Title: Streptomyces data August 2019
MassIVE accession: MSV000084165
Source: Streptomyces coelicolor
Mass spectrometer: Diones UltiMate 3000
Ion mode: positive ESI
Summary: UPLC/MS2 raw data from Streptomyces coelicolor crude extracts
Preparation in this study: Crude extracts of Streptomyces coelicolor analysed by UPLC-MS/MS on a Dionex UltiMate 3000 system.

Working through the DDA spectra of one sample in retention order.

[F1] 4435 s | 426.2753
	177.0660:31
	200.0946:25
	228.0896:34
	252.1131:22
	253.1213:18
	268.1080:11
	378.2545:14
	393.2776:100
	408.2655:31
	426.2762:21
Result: Not annotated.

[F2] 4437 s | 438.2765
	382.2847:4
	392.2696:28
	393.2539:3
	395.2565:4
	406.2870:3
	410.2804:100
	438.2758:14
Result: Unassigned.

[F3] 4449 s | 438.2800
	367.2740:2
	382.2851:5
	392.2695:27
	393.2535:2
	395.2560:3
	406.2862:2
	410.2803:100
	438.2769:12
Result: Unassigned.

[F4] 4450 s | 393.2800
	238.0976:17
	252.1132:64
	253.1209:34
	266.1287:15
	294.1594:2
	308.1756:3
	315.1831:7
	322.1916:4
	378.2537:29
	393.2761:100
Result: No confident match or formula.

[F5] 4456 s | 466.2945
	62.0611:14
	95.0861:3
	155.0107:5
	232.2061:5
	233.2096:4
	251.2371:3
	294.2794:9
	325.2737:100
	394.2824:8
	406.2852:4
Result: Peaks explained: 155.0107 C3H8O5P+, 62.0611 C2H8NO+. Lipid: LPE 17:1 (C22H44NO7P, [M+H]+).

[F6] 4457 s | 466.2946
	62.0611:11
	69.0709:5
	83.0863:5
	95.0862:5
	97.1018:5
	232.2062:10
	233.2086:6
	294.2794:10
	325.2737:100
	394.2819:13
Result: Fragments: 83.0863 C6H11+, 62.0611 C2H8NO+. lysophosphatidylethanolamine; LPE 17:1; C22H44NO7P; [M+H]+.

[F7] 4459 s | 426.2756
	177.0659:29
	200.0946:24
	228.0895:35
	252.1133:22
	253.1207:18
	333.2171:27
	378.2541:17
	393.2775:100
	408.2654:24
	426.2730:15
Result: No confident match or formula.

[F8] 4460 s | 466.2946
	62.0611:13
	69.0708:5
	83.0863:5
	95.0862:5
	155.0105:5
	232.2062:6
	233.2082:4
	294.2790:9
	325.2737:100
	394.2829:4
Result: Assigned ions: 155.0105 C3H8O5P+, 95.0862 C7H11+, 62.0611 C2H8NO+. [M+H]+ of LPE 17:1, C22H44NO7P (rule-based lipid annotation).
